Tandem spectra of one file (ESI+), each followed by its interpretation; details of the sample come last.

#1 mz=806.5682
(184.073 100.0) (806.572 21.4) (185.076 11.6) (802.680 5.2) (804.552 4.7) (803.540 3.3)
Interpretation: PC 38:6, C46H80NO8P, [M+H]+; phosphatidylcholine by its class-specific fragments. It comes off at 5.7 min.

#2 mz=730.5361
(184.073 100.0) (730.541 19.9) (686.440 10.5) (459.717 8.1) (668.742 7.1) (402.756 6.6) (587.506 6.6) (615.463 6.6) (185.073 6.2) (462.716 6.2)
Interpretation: [M+H]+ of PC 32:2, C40H76NO8P (rule-based lipid annotation). It comes off at 5.7 min.
Annotated peaks: 730.541 = precursor | 587.506 = C38H67O4+ (loss of C2H10NO4P) | 184.073 = C5H15NO4P+

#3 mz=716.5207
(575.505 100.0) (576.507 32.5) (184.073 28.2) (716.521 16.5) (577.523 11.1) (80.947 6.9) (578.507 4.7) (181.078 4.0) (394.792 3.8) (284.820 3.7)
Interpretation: The ion is C39H75NO8P+. Likely class: Glycerophospholipids. Estimated probability 1.00. It comes off at 5.7 min.
Annotated peaks: 716.521 = precursor | 575.505 = C37H67O4+ (loss of C2H8NO4P)

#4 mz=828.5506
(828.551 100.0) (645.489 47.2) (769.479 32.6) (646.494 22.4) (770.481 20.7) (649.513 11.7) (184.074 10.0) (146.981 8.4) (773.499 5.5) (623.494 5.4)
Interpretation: The ion is C46H80NNaO8P+. Likely class: Glycerophospholipids. Estimated probability 0.98. It comes off at 5.8 min.
Annotated peaks: 828.551 = precursor | 773.499 = C43H75NaO8P+ (loss of C3H5N) | 769.479 = C43H71NaO8P+ (loss of C3H9N) | 146.981 = C2H5NaO4P+

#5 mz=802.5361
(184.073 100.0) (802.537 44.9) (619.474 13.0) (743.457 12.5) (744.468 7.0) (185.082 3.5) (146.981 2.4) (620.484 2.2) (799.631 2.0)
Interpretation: The ion is C44H78NNaO8P+. Likely class: Glycerophospholipids. Estimated probability 0.94. It comes off at 5.8 min.
Annotated peaks: 802.537 = precursor | 743.457 = C41H69NaO8P+ (loss of C3H9N)

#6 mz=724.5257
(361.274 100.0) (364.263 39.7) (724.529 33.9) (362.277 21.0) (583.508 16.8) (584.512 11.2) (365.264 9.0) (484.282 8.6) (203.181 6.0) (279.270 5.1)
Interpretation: Ion C41H75NO7P+, likely [M+H]+ of C41H74NO7P; structure open. Likely class: Glycerophospholipids. Estimated probability 0.96. It comes off at 5.8 min.
Annotated peaks: 724.529 = precursor | 584.512 = C35H71NO3P+ (loss of C6H4O4) | 583.508 = C39H67O3+ (loss of C2H8NO4P) | 484.282 = C25H43NO6P+ | 361.274 = C23H37O3+ | 279.270 = C19H35O+

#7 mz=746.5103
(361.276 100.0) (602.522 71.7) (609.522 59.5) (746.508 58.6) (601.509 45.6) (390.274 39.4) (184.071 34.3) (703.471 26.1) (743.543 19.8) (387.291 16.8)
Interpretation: [M+Na]+ of PE O-36:5, C41H74NO7P. This ion alone may not settle the call. Estimated probability 0.90. It comes off at 5.8 min.
Annotated peaks: 746.508 = precursor | 703.471 = C39H69NaO7P+ (loss of C2H5N) | 609.522 = C39H70NaO3+ (loss of C2H4NO4P)

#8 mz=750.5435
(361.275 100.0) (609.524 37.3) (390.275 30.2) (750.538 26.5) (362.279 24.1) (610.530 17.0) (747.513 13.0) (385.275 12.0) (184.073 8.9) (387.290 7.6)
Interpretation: The ion is C43H77NO7P+. Likely class: Glycerophospholipids. Estimated probability 0.99. It comes off at 5.9 min.
Annotated peaks: 750.538 = precursor | 609.524 = C41H69O3+ (loss of C2H8NO4P) | 387.290 = C25H39O3+ | 184.073 = C5H15NO4P+

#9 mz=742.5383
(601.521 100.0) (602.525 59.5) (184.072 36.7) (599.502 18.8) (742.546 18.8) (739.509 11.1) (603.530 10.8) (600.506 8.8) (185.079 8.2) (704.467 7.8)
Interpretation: The ion is C41H77NO8P+. Likely class: Glycerophospholipids. Estimated probability 0.98. It comes off at 5.9 min.
Annotated peaks: 602.525 = C35H73NO4P+ (loss of C6H4O4) | 601.521 = C39H69O4+ (loss of C2H8NO4P) | 599.502 = C39H67O4+ (loss of C2H10NO4P) | 185.079 = C9H13O4+ | 184.072 = C5H15NO4P+

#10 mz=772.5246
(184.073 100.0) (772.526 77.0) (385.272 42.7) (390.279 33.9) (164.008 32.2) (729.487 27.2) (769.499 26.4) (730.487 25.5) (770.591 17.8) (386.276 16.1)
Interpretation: The ion is C43H76NNaO7P+. Likely class: Glycerophospholipids. This ion alone may not settle the call. Estimated probability 0.97. It comes off at 5.9 min.
Annotated peaks: 772.526 = precursor | 729.487 = C41H71NaO7P+ (loss of C2H5N) | 164.008 = C2H8NNaO4P+

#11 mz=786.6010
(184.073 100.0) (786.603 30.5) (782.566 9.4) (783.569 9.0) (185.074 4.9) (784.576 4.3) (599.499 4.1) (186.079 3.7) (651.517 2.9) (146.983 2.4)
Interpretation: The ion is C44H85NO8P+. Likely class: Glycerophospholipids. Estimated probability 1.00. It comes off at 6.0 min.

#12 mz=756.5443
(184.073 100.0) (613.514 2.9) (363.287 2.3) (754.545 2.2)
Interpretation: Ion C42H79NO8P+, likely [M+H]+ of C42H78NO8P; structure open. Likely class: Glycerophospholipids. Estimated probability 0.97. It comes off at 6.1 min.

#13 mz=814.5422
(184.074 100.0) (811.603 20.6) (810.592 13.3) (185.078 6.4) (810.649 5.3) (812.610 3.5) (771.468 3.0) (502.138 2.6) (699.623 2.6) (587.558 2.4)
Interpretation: The ion is C45H78NNaO8P+. Likely class: Glycerophospholipids. This ion alone may not settle the call. Estimated probability 0.91. It comes off at 6.1 min.

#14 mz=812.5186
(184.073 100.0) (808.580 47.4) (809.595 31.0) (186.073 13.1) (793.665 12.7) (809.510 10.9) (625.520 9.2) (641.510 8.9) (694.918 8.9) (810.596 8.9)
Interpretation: Precursor ion composition C47H75NO8P+; no structure assigned. It comes off at 6.9 min.
Annotated peaks: 641.510 = C41H69O5+ (loss of C6H6NO3P) | 625.520 = C41H69O4+ (loss of C6H6NO4P)

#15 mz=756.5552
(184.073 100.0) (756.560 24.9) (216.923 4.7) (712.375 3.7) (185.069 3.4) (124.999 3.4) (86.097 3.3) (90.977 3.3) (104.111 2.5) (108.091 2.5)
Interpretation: Fragments are those of a phosphatidylcholine. Mass fits PC 34:3, C42H78NO8P, as [M+H]+. It comes off at 7.5 min.

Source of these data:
Source: Homo sapiens
MS platform: maXis
Study: DrugMetabolism
MassIVE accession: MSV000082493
